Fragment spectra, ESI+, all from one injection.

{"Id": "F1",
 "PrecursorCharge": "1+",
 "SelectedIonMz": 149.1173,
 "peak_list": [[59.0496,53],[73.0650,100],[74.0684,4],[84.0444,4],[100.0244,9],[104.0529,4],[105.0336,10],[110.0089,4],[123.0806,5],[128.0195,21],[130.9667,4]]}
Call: Ion C7H17O3+, likely [M+H]+ of C7H16O3; structure open. (p = 0.99). RT = 1.8 min.
Peak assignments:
- 59.0496: C3H7O+ (loss of C4H10O2)
- 73.0650: C4H9O+ (loss of C3H8O2)

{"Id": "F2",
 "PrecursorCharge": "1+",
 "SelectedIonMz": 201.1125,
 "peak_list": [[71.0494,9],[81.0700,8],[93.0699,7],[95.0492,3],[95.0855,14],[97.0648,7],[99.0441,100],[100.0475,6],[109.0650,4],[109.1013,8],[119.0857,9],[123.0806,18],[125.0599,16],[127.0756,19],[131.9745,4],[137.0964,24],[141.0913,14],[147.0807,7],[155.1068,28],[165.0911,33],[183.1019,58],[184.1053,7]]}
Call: Ion C10H17O4+, likely [M+H]+ of C10H16O4; structure open. (p = 0.91). RT = 1.8 min.
Possible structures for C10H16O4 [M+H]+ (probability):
- 31% 6,9-dioxo-decanoic acid, CC(=O)CCC(=O)CCCCC(=O)O
- 69% other
Peak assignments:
- 71.0494: C4H7O+
- 81.0700: C6H9+
- 93.0699: C7H9+
- 95.0855: C7H11+
- 97.0648: C6H9O+
- 99.0441: C5H7O2+
- 109.0650: C7H9O+ (loss of C3H8O3)
- 109.1013: C8H13+ (loss of C2H4O4)
- 119.0857: C9H11+ (loss of CH6O4)
- 123.0806: C8H11O+ (loss of C2H6O3)
- 125.0599: C7H9O2+ (loss of C3H8O2)
- 127.0756: C7H11O2+ (loss of C3H6O2)
- 137.0964: C9H13O+ (loss of CH2O2 + H2O)
- 141.0913: C8H13O2+ (loss of C2H4O2)
- 147.0807: C10H11O+ (loss of 3 H2O)
- 155.1068: C9H15O2+ (loss of CH2O2)
- 165.0911: C10H13O2+ (loss of 2 H2O)
- 183.1019: C10H15O3+ (loss of H2O)

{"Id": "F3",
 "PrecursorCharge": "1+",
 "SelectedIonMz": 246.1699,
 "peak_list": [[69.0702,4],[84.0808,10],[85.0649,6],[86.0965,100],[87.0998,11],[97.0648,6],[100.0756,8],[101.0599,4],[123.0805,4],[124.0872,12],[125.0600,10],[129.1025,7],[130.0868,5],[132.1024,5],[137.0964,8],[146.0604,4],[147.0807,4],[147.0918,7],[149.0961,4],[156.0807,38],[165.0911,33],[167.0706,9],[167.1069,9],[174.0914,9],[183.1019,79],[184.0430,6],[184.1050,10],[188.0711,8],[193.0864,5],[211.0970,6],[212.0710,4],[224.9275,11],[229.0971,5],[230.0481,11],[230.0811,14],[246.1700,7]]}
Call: Ion formula C12H24NO4+; adduct and structure open. (p = 0.99). RT = 1.8 min.
Peak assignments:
- 69.0702: C5H9+
- 84.0808: C5H10N+
- 85.0649: C5H9O+
- 86.0965: C5H12N+
- 97.0648: C6H9O+
- 100.0756: C5H10NO+
- 101.0599: C5H9O2+
- 123.0805: C8H11O+
- 125.0600: C7H9O2+
- 130.0868: C6H12NO2+
- 132.1024: C6H14NO2+
- 137.0964: C9H13O+
- 147.0807: C10H11O+ (loss of C2H13NO3)
- 149.0961: C10H13O+ (loss of C2H11NO3)
- 165.0911: C10H13O2+ (loss of C2H11NO2)
- 167.1069: C10H15O2+ (loss of C2H9NO2)
- 183.1019: C10H15O3+ (loss of C2H9NO)
- 246.1700: C12H24NO4+ (precursor)

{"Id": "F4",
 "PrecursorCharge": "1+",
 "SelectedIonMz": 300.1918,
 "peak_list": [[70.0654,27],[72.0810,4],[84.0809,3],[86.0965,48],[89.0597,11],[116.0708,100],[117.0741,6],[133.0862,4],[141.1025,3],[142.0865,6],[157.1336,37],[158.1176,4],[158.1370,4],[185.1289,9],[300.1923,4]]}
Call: Ion C14H26N3O4+, likely [M+H]+ of C14H25N3O4; structure open. Likely class: Carboxylic acids and derivatives. (p = 0.97). RT = 1.8 min.
Possible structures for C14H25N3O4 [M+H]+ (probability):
- 50% Ala-Ile-Pro, CCC(C)C(NC(=O)C(C)N)C(=O)N1CCCC1C(=O)O
- 4% Ala-Leu-Pro, CC(C)CC(NC(=O)C(C)N)C(=O)N1CCCC1C(=O)O
- 3% Leu-Ala-Pro, CC(C)CC(N)C(=O)NC(C)C(=O)N1CCCC1C(=O)O
- 43% other
Peak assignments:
- 70.0654: C4H8N+
- 72.0810: C4H10N+
- 86.0965: C5H12N+
- 116.0708: C5H10NO2+
- 142.0865: C7H12NO2+
- 157.1336: C8H17N2O+
- 185.1289: C9H17N2O2+
- 300.1923: C14H26N3O4+ (precursor)

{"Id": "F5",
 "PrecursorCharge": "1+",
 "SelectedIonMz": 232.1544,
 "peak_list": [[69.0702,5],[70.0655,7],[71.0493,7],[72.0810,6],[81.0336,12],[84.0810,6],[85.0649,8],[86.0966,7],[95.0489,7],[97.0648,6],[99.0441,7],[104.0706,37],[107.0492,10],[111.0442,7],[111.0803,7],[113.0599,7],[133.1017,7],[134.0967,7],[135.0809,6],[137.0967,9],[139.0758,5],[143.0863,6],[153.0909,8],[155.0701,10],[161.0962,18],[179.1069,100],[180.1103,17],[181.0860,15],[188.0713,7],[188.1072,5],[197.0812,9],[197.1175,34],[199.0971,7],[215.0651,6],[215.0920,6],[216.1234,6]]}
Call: Ion formula C11H22NO4+; adduct and structure open. (p = 1.00). RT = 1.8 min.
Peak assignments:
- 69.0702: C5H9+
- 71.0493: C4H7O+
- 81.0336: C5H5O+
- 85.0649: C5H9O+
- 95.0489: C6H7O+
- 97.0648: C6H9O+
- 99.0441: C5H7O2+
- 107.0492: C7H7O+
- 111.0442: C6H7O2+
- 111.0803: C7H11O+
- 113.0599: C6H9O2+
- 133.1017: C10H13+ (loss of CH9NO4)
- 135.0809: C9H11O+ (loss of C2H11NO3)
- 137.0967: C9H13O+ (loss of C2H9NO3)
- 139.0758: C8H11O2+ (loss of C3H11NO2)
- 143.0863: C11H11+ (loss of H11NO4)
- 153.0909: C9H13O2+ (loss of C2H9NO2)
- 155.0701: C8H11O3+ (loss of C3H11NO)
- 161.0962: C11H13O+ (loss of H9NO3)
- 179.1069: C11H15O2+ (loss of 2 H2O + NH3)
- 197.1175: C11H17O3+ (loss of H2O + NH3)
- 216.1234: C10H18NO4+ (loss of CH4)

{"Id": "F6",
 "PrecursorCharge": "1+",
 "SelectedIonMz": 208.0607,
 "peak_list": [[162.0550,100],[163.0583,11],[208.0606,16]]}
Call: Ion C10H10NO4+, likely [M+H]+ of C10H9NO4; structure open. (p = 0.91). RT = 1.8 min.
Peak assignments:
- 162.0550: C9H8NO2+ (loss of CH2O2)
- 208.0606: C10H10NO4+ (precursor)

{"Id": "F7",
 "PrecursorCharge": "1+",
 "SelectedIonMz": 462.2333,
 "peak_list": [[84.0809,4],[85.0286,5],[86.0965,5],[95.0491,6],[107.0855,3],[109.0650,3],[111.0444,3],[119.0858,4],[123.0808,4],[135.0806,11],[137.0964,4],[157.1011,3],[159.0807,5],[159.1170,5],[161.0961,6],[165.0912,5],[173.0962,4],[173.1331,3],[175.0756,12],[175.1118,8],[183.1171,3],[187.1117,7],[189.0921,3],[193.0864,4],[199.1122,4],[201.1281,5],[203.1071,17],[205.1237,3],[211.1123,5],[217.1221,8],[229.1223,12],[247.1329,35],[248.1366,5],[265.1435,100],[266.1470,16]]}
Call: Ion C21H36NO10+, likely [M+NH4]+ of C21H32O10; structure open. Likely class: Prenol lipids. (p = 0.98). RT = 1.9 min.
Possible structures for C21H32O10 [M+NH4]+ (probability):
- 27% dihydrophaseic acid 4-O-glucoside, CC(C=CC1(O)C2(C)COC1(C)CC(OC1OC(CO)C(O)C(O)C1O)C2)=CC(=O)O
- 5% CC1C2(OC3OC(CO)C(O)C(O)C3O)CC34CC(=O)OC3(CC(O)C4C)C1(C)CO2
- 68% other
Peak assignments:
- 85.0286: C4H5O2+
- 95.0491: C6H7O+
- 135.0806: C9H11O+
- 159.0807: C11H11O+
- 159.1170: C12H15+
- 161.0961: C11H13O+
- 165.0912: C10H13O2+
- 175.0756: C11H11O2+
- 175.1118: C12H15O+
- 187.1117: C13H15O+
- 193.0864: C11H13O3+
- 201.1281: C14H17O+
- 203.1071: C13H15O2+
- 211.1123: C15H15O+
- 217.1221: C14H17O2+
- 229.1223: C15H17O2+
- 247.1329: C15H19O3+
- 265.1435: C15H21O4+

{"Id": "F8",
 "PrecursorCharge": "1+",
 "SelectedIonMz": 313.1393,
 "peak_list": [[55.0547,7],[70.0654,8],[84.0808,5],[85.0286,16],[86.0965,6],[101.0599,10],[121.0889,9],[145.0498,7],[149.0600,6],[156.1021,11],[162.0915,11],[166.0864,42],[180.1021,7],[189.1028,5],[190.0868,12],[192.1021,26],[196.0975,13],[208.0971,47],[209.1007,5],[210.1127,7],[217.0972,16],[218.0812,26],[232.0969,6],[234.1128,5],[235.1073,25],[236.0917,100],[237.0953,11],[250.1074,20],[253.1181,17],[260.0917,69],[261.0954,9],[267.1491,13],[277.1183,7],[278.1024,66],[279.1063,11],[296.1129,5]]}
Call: Ion C14H21N2O6+, likely [M+H]+ of C14H20N2O6; structure open. (p = 0.83). RT = 1.9 min.
Peak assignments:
- 55.0547: C4H7+
- 70.0654: C4H8N+
- 84.0808: C5H10N+
- 85.0286: C4H5O2+
- 86.0965: C5H12N+
- 101.0599: C5H9O2+
- 145.0498: C6H9O4+
- 149.0600: C9H9O2+
- 156.1021: C8H14NO2+
- 162.0915: C10H12NO+
- 166.0864: C9H12NO2+
- 180.1021: C10H14NO2+
- 189.1028: C11H13N2O+
- 190.0868: C11H12NO2+
- 192.1021: C11H14NO2+
- 196.0975: C10H14NO3+
- 208.0971: C11H14NO3+
- 210.1127: C11H16NO3+
- 217.0972: C12H13N2O2+ (loss of C2H8O4)
- 218.0812: C12H12NO3+ (loss of C2H9NO3)
- 232.0969: C13H14NO3+ (loss of CH7NO3)
- 234.1128: C13H16NO3+ (loss of CH5NO3)
- 235.1073: C12H15N2O3+ (loss of C2H6O3)
- 236.0917: C12H14NO4+ (loss of C2H7NO2)
- 250.1074: C13H16NO4+ (loss of CH5NO2)
- 253.1181: C12H17N2O4+ (loss of C2H4O2)
- 260.0917: C14H14NO4+ (loss of 2 H2O + NH3)
- 277.1183: C14H17N2O4+ (loss of 2 H2O)
- 278.1024: C14H16NO5+ (loss of H2O + NH3)
- 296.1129: C14H18NO6+ (loss of NH3)

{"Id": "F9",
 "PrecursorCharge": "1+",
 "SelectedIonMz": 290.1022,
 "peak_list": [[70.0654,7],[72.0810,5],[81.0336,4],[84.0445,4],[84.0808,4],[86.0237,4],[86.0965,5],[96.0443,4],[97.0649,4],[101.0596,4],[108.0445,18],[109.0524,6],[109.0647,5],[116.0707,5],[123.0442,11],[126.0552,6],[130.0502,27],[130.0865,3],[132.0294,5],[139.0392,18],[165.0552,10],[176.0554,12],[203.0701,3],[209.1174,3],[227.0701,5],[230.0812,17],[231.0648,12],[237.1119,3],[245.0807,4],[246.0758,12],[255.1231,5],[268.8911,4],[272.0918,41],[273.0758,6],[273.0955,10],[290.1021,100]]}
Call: Ion formula C15H16NO5+; adduct and structure open. (p = 0.99). RT = 1.9 min.
Peak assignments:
- 70.0654: C4H8N+
- 72.0810: C4H10N+
- 81.0336: C5H5O+
- 84.0445: C4H6NO+
- 84.0808: C5H10N+
- 86.0237: C3H4NO2+
- 96.0443: C5H6NO+
- 97.0649: C6H9O+
- 101.0596: C5H9O2+
- 108.0445: C6H6NO+
- 109.0524: C6H7NO+•
- 109.0647: C7H9O+
- 116.0707: C5H10NO2+
- 123.0442: C7H7O2+
- 126.0552: C6H8NO2+
- 130.0502: C5H8NO3+
- 132.0294: C4H6NO4+
- 139.0392: C7H7O3+
- 165.0552: C9H9O3+
- 176.0554: C6H10NO5+
- 203.0701: C12H11O3+ (loss of C3H5NO2)
- 227.0701: C14H11O3+ (loss of CH5NO2)
- 230.0812: C13H12NO3+ (loss of C2H4O2)
- 231.0648: C13H11O4+ (loss of C2H5NO)
- 245.0807: C14H13O4+ (loss of CH3NO)
- 246.0758: C13H12NO4+ (loss of C2H4O)
- 272.0918: C15H14NO4+ (loss of H2O)
- 273.0758: C15H13O5+ (loss of NH3)
- 290.1021: C15H16NO5+ (precursor)

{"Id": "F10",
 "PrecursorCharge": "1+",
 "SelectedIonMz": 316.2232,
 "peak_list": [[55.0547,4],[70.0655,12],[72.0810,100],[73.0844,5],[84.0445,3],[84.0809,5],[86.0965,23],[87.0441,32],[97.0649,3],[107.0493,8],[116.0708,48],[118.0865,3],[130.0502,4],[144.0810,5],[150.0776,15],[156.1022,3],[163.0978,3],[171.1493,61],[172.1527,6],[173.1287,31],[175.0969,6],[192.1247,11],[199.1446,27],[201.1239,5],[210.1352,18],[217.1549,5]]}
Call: Ion C15H30N3O4+, likely [M+H]+ of C15H29N3O4; structure open. (p = 0.98). RT = 1.9 min.
Possible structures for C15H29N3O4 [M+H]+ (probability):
- 30% CC(C)C(N)C(=O)NC(C(=O)NC(C(=O)O)C(C)C)C(C)C
- 70% other
Peak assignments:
- 55.0547: C4H7+
- 70.0655: C4H8N+
- 72.0810: C4H10N+
- 84.0809: C5H10N+
- 86.0965: C5H12N+
- 87.0441: C4H7O2+
- 107.0493: C7H7O+
- 116.0708: C5H10NO2+
- 144.0810: C10H10N+
- 171.1493: C9H19N2O+
- 173.1287: C8H17N2O2+
- 175.0969: C8H15O4+
- 199.1446: C10H19N2O2+
- 201.1239: C9H17N2O3+
- 217.1549: C10H21N2O3+ (loss of C5H9NO)

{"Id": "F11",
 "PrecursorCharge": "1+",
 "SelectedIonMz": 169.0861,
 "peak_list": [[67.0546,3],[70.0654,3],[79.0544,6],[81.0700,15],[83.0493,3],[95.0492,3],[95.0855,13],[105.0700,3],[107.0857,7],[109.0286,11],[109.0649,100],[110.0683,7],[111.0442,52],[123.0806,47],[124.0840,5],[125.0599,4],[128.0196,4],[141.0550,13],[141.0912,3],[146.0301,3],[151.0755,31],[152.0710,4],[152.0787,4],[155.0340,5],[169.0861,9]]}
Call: Ion formula C9H13O3+; adduct and structure open. (p = 1.00). RT = 1.9 min.
Possible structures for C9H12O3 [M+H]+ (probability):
- 16% 3-methyl-2-(3-oxobutyl)-2H-furan-5-one, CC(=O)CCC1OC(=O)C=C1C
- 4% Epoxyoxophorone, CC1(C)CC(=O)C2OC2(C)C1=O
- 3% 2-(3-oxobutyl)cyclopentane-1,3-dione, CC(=O)CCC1C(=O)CCC1=O
- 3% CC(=O)CCC1=C(C)COC1=O (in silico)
- 74% other
Peak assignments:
- 79.0544: C6H7+ (loss of C3H6O3)
- 81.0700: C6H9+ (loss of C3H4O3)
- 95.0855: C7H11+ (loss of C2H2O3)
- 107.0857: C8H11+ (loss of CH2O3)
- 109.0286: C6H5O2+ (loss of C3H8O)
- 109.0649: C7H9O+ (loss of C2H4O2)
- 111.0442: C6H7O2+ (loss of C3H6O)
- 123.0806: C8H11O+ (loss of CH2O2)
- 141.0550: C7H9O3+ (loss of C2H4)
- 151.0755: C9H11O2+ (loss of H2O)
- 169.0861: C9H13O3+ (precursor)

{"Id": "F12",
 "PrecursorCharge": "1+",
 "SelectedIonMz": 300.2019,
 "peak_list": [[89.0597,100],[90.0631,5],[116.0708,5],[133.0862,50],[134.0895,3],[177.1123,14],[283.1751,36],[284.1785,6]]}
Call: C12H26O7, seen as [M+NH4]+; assigned to Hexaethylene glycol, OCCOCCOCCOCCOCCOCCO. Likely class: Organooxygen compounds. (p = 0.94). RT = 1.9 min.
Possible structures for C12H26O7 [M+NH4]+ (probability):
- 94% Hexaethylene glycol, OCCOCCOCCOCCOCCOCCO
- 6% other
Peak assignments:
- 89.0597: C4H9O2+ from *CCOCCO
- 133.0862: C6H13O3+ from *CCOCCOCCO
- 283.1751: C12H27O7+ (loss of NH3)

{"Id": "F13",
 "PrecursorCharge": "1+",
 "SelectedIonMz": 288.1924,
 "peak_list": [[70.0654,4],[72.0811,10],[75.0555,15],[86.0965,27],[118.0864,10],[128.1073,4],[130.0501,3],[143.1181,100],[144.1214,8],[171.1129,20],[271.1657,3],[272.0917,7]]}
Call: Ion C13H26N3O4+, likely [M+H]+ of C13H25N3O4; structure open. (p = 0.94). RT = 1.9 min.
Possible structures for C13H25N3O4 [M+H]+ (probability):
- 23% Gly-Ile-Val, CCC(C)C(NC(=O)CN)C(=O)NC(C(=O)O)C(C)C
- 7% Gly-Leu-Val, CC(C)CC(NC(=O)CN)C(=O)NC(C(=O)O)C(C)C
- 70% other
Peak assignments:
- 72.0811: C4H10N+
- 75.0555: C2H7N2O+
- 86.0965: C5H12N+
- 118.0864: C5H12NO2+
- 143.1181: C7H15N2O+
- 171.1129: C8H15N2O2+

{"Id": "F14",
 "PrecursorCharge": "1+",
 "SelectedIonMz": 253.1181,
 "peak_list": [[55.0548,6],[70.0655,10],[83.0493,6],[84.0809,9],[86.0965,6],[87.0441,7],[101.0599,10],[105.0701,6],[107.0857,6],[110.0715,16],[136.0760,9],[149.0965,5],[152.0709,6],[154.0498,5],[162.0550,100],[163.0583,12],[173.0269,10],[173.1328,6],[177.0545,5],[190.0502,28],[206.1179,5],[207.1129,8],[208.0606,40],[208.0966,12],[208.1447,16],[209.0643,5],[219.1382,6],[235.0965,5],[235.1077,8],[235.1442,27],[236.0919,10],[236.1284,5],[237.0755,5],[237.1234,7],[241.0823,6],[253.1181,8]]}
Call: Ion formula C12H17N2O4+; adduct and structure open. (p = 1.00). RT = 2.0 min.
Peak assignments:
- 55.0548: C4H7+
- 70.0655: C4H8N+
- 83.0493: C5H7O+
- 84.0809: C5H10N+
- 86.0965: C5H12N+
- 87.0441: C4H7O2+
- 101.0599: C5H9O2+
- 105.0701: C8H9+
- 107.0857: C8H11+
- 136.0760: C8H10NO+
- 149.0965: C10H13O+
- 152.0709: C8H10NO2+
- 154.0498: C7H8NO3+ (loss of C5H9NO)
- 162.0550: C9H8NO2+ (loss of C3H9NO2)
- 177.0545: C10H9O3+ (loss of C2H8N2O)
- 190.0502: C10H8NO3+ (loss of C2H9NO)
- 207.1129: C11H15N2O2+ (loss of CH2O2)
- 208.0606: C10H10NO4+ (loss of C2H7N)
- 208.0966: C11H14NO3+ (loss of CH3NO)
- 235.1077: C12H15N2O3+ (loss of H2O)
- 236.0919: C12H14NO4+ (loss of NH3)
- 253.1181: C12H17N2O4+ (precursor)

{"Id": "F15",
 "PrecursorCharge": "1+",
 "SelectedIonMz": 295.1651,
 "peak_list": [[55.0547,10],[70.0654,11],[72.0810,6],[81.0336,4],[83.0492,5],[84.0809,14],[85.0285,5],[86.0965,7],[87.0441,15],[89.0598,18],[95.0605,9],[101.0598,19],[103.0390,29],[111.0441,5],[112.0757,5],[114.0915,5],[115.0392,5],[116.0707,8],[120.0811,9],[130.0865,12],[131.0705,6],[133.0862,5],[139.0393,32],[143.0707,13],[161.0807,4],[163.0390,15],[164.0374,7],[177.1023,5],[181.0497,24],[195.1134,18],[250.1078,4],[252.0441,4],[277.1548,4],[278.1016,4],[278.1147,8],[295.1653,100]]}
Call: Ion C15H23N2O4+, likely [M+H]+ of C15H22N2O4; structure open. (p = 0.81). RT = 2.0 min.
Peak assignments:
- 55.0547: C4H7+
- 70.0654: C4H8N+
- 72.0810: C4H10N+
- 81.0336: C5H5O+
- 83.0492: C5H7O+
- 84.0809: C5H10N+
- 85.0285: C4H5O2+
- 86.0965: C5H12N+
- 87.0441: C4H7O2+
- 95.0605: C5H7N2+
- 101.0598: C5H9O2+
- 103.0390: C4H7O3+
- 111.0441: C6H7O2+
- 112.0757: C6H10NO+
- 114.0915: C6H12NO+
- 115.0392: C5H7O3+
- 116.0707: C5H10NO2+
- 120.0811: C8H10N+
- 130.0865: C6H12NO2+
- 131.0705: C6H11O3+
- 139.0393: C7H7O3+
- 143.0707: C7H11O3+
- 161.0807: C7H13O4+
- 163.0390: C9H7O3+
- 177.1023: C10H13N2O+
- 181.0497: C9H9O4+
- 195.1134: C10H15N2O2+
- 250.1078: C13H16NO4+ (loss of C2H7N)
- 277.1548: C15H21N2O3+ (loss of H2O)
- 295.1653: C15H23N2O4+ (precursor)

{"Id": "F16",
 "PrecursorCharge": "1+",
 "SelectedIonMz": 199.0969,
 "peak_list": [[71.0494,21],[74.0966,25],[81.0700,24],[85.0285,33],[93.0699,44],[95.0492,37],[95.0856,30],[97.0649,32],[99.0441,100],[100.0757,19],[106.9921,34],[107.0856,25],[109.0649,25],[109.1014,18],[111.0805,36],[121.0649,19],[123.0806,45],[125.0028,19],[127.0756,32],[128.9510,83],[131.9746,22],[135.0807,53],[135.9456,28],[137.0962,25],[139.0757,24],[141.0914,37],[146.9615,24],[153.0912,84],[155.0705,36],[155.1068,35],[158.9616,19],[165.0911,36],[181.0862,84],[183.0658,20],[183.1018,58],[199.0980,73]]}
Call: Formula C10H14O4 ([M+H]+), rings plus double bonds: 4. No structure assigned. RT = 2.0 min.
Peak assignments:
- 71.0494: C4H7O+
- 81.0700: C6H9+
- 85.0285: C4H5O2+
- 93.0699: C7H9+
- 95.0492: C6H7O+
- 95.0856: C7H11+
- 97.0649: C6H9O+
- 99.0441: C5H7O2+
- 107.0856: C8H11+ (loss of C2H4O4)
- 109.0649: C7H9O+ (loss of C3H6O3)
- 109.1014: C8H13+ (loss of C2H2O4)
- 111.0805: C7H11O+ (loss of C3H4O3)
- 121.0649: C8H9O+ (loss of C2H6O3)
- 123.0806: C8H11O+ (loss of C2H4O3)
- 127.0756: C7H11O2+ (loss of C3H4O2)
- 135.0807: C9H11O+ (loss of CH2O2 + H2O)
- 137.0962: C9H13O+ (loss of CH2O3)
- 139.0757: C8H11O2+ (loss of C2H4O2)
- 141.0914: C8H13O2+ (loss of C2H2O2)
- 153.0912: C9H13O2+ (loss of CH2O2)
- 155.0705: C8H11O3+ (loss of C2H4O)
- 155.1068: C9H15O2+ (loss of CO2)
- 181.0862: C10H13O3+ (loss of H2O)
- 183.0658: C9H11O4+ (loss of CH4)
- 199.0980: C10H15O4+ (precursor)

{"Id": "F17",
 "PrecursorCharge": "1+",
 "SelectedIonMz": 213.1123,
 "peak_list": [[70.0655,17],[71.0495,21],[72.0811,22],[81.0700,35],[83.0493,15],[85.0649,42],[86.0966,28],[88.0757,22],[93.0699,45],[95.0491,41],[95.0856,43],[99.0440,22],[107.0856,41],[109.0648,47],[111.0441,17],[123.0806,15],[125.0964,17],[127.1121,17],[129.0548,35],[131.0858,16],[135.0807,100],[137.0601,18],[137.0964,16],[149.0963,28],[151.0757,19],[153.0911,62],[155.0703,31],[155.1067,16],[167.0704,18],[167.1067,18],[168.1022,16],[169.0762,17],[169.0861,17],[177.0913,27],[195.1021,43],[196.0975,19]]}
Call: Precursor ion composition C11H17O4+; no structure assigned. RT = 2.0 min.
Peak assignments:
- 71.0495: C4H7O+
- 81.0700: C6H9+
- 83.0493: C5H7O+
- 85.0649: C5H9O+
- 93.0699: C7H9+
- 95.0491: C6H7O+
- 95.0856: C7H11+
- 99.0440: C5H7O2+
- 107.0856: C8H11+
- 109.0648: C7H9O+
- 111.0441: C6H7O2+
- 123.0806: C8H11O+ (loss of C3H6O3)
- 125.0964: C8H13O+ (loss of C3H4O3)
- 127.1121: C8H15O+ (loss of C3H2O3)
- 129.0548: C6H9O3+ (loss of C5H8O)
- 131.0858: C10H11+ (loss of CH6O4)
- 135.0807: C9H11O+ (loss of C2H6O3)
- 137.0601: C8H9O2+ (loss of C3H8O2)
- 137.0964: C9H13O+ (loss of C2H4O3)
- 149.0963: C10H13O+ (loss of CH2O2 + H2O)
- 151.0757: C9H11O2+ (loss of C2H6O2)
- 153.0911: C9H13O2+ (loss of C2H4O2)
- 155.0703: C8H11O3+ (loss of C3H6O)
- 155.1067: C9H15O2+ (loss of C2H2O2)
- 167.0704: C9H11O3+ (loss of C2H6O)
- 167.1067: C10H15O2+ (loss of CH2O2)
- 169.0861: C9H13O3+ (loss of C2H4O)
- 177.0913: C11H13O2+ (loss of 2 H2O)
- 195.1021: C11H15O3+ (loss of H2O)

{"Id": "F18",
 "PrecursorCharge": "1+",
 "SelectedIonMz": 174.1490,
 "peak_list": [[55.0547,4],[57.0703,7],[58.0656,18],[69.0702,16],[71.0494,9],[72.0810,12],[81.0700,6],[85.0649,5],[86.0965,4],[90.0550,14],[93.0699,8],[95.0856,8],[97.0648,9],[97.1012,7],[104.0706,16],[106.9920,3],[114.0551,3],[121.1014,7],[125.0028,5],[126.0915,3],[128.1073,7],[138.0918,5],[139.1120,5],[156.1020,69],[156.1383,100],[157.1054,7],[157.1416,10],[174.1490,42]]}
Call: Ion formula C9H20NO2+; adduct and structure open. (p = 1.00). RT = 2.0 min.
Possible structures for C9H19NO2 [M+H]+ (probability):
- 20% 9-aminononanoic acid, NCCCCCCCCC(=O)O
- 80% other
Peak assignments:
- 57.0703: C4H9+
- 58.0656: C3H8N+
- 69.0702: C5H9+
- 71.0494: C4H7O+
- 72.0810: C4H10N+
- 81.0700: C6H9+ (loss of C3H11NO2)
- 85.0649: C5H9O+ (loss of C4H11NO)
- 90.0550: C3H8NO2+ (loss of C6H12)
- 93.0699: C7H9+ (loss of C2H11NO2)
- 95.0856: C7H11+ (loss of C2H9NO2)
- 97.0648: C6H9O+ (loss of C3H11NO)
- 97.1012: C7H13+ (loss of C2H7NO2)
- 104.0706: C4H10NO2+ (loss of C5H10)
- 121.1014: C9H13+ (loss of 2 H2O + NH3)
- 128.1073: C7H14NO+ (loss of C2H6O)
- 139.1120: C9H15O+ (loss of H2O + NH3)
- 156.1383: C9H18NO+ (loss of H2O)
- 174.1490: C9H20NO2+ (precursor)

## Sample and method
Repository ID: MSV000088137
